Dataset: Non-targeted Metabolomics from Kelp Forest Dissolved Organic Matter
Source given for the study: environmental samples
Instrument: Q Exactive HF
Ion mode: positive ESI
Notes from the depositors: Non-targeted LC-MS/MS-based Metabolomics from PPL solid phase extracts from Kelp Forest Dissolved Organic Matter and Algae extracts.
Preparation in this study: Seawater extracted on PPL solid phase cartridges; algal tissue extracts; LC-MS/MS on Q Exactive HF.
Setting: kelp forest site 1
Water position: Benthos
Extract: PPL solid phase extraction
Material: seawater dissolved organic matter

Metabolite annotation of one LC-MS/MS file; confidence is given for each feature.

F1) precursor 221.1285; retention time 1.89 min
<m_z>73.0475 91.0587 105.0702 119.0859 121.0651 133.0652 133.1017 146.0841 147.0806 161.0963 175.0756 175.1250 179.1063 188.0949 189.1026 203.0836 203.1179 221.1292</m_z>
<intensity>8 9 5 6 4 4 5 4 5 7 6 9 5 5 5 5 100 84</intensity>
<ion>"" "" "C8H9+" "C9H11+" "" "" "C10H13+" "" "C10H11O+" "C11H13O+" "C11H11O2+" "" "C11H15O2+" "" "C11H13N2O+" "" "C12H15N2O+" "precursor"</ion>
Identity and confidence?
C12H17N2O2+; most likely C12H16N2O2 as [M+H]+. No structure assigned. Estimated probability 0.85.

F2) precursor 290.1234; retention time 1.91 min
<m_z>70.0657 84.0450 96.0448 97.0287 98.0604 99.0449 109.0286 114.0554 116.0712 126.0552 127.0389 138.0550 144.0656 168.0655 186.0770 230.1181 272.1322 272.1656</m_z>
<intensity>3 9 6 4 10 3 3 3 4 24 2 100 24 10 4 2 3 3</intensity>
<ion>"" "C4H6NO+" "C5H6NO+" "C5H5O2+" "C5H8NO+" "" "" "" "C5H10NO2+" "C6H8NO2+" "" "C7H8NO2+" "C6H10NO3+" "C8H10NO3+" "" "" "" ""</ion>
Which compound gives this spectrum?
Composition C12H20NO7+; not identified further. Estimated probability 1.00.

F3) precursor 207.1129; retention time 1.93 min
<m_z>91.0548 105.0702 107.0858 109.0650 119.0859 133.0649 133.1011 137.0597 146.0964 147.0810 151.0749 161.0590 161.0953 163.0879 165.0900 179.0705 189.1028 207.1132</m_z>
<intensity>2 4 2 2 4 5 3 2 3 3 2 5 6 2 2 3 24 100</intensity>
<ion>"C7H7+" "C8H9+" "C8H11+" "C7H9O+" "C9H11+" "C9H9O+" "C10H13+" "C8H9O2+" "C10H12N+" "C10H11O+" "C9H11O2+" "" "" "C9H11N2O+" "" "" "C11H13N2O+" "precursor"</ion>
Best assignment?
Composition C11H15N2O2+; not identified further. Estimated probability 0.98.

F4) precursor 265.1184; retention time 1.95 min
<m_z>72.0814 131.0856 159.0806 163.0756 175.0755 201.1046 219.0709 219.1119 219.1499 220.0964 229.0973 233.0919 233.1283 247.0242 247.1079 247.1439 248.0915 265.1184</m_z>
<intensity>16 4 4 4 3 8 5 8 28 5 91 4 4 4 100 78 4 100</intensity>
<ion>"C4H10N+" "" "" "" "" "" "" "" "" "" "C13H13N2O2+" "C12H13N2O3+" "" "" "C13H15N2O3+" "" "" "precursor"</ion>
Annotation?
Composition C13H17N2O4+; not identified further. Estimated probability 0.99.

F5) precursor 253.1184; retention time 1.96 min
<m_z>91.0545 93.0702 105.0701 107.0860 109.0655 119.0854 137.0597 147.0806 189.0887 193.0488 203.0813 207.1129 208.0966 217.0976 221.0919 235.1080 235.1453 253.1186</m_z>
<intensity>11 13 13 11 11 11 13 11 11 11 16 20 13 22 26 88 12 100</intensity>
<ion>"C7H7+" "C7H9+" "C8H9+" "C8H11+" "C7H9O+" "C9H11+" "C8H9O2+" "C10H11O+" "" "" "C11H11N2O2+" "C11H15N2O2+" "C11H14NO3+" "C12H13N2O2+" "C11H13N2O3+" "C12H15N2O3+" "" "precursor"</ion>
Best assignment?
Composition C12H17N2O4+; not identified further. Estimated probability 0.95.
Chance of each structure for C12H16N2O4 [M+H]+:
  CCC1(C2=CC(O)CCC2)C(=O)NC(=O)NC1=O (0.19)
  3-ethyl-2,5-pyrazinedipropanoic acid, CCc1nc(CCC(=O)O)cnc1CCC(=O)O (0.06)
  3-Hydroxyhexobarbital, CN1C(=O)N(O)C(=O)C(C)(C2=CCCCC2)C1=O (0.06)
  CN1C(=O)NC(=O)C(C)(C2=CC(O)CCC2)C1=O (0.05)
  3-[4-(2,5-dioxopyrrolidin-3-yl)butyl]pyrrolidine-2,5-dione, O=C1CC(CCCCC2CC(=O)NC2=O)C(=O)N1 (0.05)
  something else (0.59)

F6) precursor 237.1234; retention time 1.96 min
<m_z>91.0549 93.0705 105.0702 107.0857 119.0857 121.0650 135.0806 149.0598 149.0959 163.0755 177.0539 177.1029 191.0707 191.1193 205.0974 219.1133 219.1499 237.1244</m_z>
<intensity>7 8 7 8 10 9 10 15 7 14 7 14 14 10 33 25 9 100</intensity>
<ion>"C7H7+" "C7H9+" "C8H9+" "C8H11+" "C9H11+" "C8H9O+" "C9H11O+" "C9H9O2+" "C10H13O+" "C10H11O2+" "" "C10H13N2O+" "C11H11O3+" "C11H15N2O+" "C11H13N2O2+" "C12H15N2O2+" "" "precursor"</ion>
What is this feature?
C12H17N2O3+; most likely C12H16N2O3 as [M+H]+. No structure assigned. Estimated probability 0.84.
Chance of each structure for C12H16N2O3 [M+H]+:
  Hexobarbital, CN1C(=O)NC(=O)C(C)(C2=CCCCC2)C1=O (0.30)
  Cyclobarbital, CCC1(C2=CCCCC2)C(=O)NC(=O)NC1=O (0.30)
  CN1NC2OC3=C(C(=O)CCC3)C2(C)CC1=O (0.03)
  something else (0.37)

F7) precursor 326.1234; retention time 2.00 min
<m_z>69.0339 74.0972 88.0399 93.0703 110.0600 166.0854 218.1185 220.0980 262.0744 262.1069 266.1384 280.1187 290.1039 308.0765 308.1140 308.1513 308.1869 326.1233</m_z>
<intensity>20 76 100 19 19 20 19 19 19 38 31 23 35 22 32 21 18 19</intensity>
<ion>"C4H5O+" "C4H12N+" "C3H6NO2+" "C7H9+" "C6H8NO+" "" "C13H16NO2+" "C12H14NO3+" "" "" "" "C14H18NO5+" "C15H16NO5+" "" "C15H18NO6+" "" "" "precursor"</ion>
What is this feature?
C15H20NO7+; most likely C15H19NO7 as [M+H]+. No structure assigned. Estimated probability 0.91.

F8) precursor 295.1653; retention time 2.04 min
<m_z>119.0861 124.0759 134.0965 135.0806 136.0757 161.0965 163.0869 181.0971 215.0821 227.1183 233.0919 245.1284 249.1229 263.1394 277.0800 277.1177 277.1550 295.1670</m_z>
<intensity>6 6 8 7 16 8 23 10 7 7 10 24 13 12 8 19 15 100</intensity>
<ion>"C9H11+" "C7H10NO+" "C9H12N+" "C9H11O+" "C8H10NO+" "C11H13O+" "C9H11N2O+" "C9H13N2O2+" "C12H11N2O2+" "C14H15N2O+" "C12H13N2O3+" "C14H17N2O2+" "" "C14H19N2O3+" "" "" "C15H21N2O3+" "precursor"</ion>
Identity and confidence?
Composition C15H23N2O4+; not identified further. Estimated probability 0.98.

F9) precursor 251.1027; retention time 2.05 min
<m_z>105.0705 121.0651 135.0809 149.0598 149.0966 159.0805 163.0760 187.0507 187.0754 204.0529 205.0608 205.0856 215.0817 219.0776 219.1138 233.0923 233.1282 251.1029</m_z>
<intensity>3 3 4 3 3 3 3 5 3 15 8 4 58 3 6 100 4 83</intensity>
<ion>"" "" "" "" "" "" "" "C10H7N2O2+" "" "C10H8N2O3+•" "C10H9N2O3+" "" "C12H11N2O2+" "" "" "C12H13N2O3+" "" "precursor"</ion>
What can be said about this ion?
Composition C12H15N2O4+; not identified further. Estimated probability 0.98.

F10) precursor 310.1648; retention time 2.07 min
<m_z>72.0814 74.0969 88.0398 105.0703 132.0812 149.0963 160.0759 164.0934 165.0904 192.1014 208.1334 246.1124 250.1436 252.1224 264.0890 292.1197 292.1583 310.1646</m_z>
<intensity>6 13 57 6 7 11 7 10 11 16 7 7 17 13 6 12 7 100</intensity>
<ion>"C4H10N+" "C4H12N+" "C3H6NO2+" "C8H9+" "C9H10N+" "C10H13O+" "C10H10NO+" "" "" "C11H14NO2+" "C12H18NO2+" "C14H16NO3+" "C14H20NO3+" "" "" "" "" "precursor"</ion>
Which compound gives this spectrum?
Composition C16H24NO5+; not identified further. Estimated probability 1.00.

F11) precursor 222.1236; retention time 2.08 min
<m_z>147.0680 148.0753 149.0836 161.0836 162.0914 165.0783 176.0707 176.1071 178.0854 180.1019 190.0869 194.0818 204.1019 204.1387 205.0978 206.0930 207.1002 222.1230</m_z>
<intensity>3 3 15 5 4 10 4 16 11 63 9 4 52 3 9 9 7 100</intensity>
<ion>"" "C9H10NO+" "C9H11NO+•" "" "C10H12NO+" "C9H11NO2+•" "C10H10NO2+" "" "" "C10H14NO2+" "" "" "" "" "C11H13N2O2+" "C10H12N3O2+" "C10H13N3O2+•" "precursor"</ion>
Which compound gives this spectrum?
C11H16N3O2+; most likely C11H15N3O2 as [M+H]+. No structure assigned. Estimated probability 0.93.
Chance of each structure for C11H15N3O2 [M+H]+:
  7,8-dimethoxy-4,5-dihydro-1H-1,3-benzodiazepin-2-amine, COc1cc2c(cc1OC)NC(N)=NCC2 (0.43)
  5-(3,4-dimethoxyphenyl)-4,5-dihydro-1H-imidazol-2-amine, COc1ccc(C2CN=C(N)N2)cc1OC (0.12)
  6,7-dimethoxy-N-methyl-3,4-dihydro-1H-quinazolin-2-imine, CN=C1NCc2cc(OC)c(OC)cc2N1 (0.03)
  something else (0.42)

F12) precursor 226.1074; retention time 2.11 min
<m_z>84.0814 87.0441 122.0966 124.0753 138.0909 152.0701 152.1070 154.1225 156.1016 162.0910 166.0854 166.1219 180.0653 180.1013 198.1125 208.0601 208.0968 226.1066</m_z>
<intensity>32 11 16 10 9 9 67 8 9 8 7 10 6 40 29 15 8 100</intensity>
<ion>"C5H10N+" "C4H7O2+" "C8H12N+" "C7H10NO+" "C8H12NO+" "C8H10NO2+" "C9H14NO+" "C9H16NO+" "C8H14NO2+" "C10H12NO+" "" "" "C9H10NO3+" "" "C10H16NO3+" "" "C11H14NO3+" "precursor"</ion>
Annotation?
Composition C11H16NO4+; not identified further. Estimated probability 1.00.
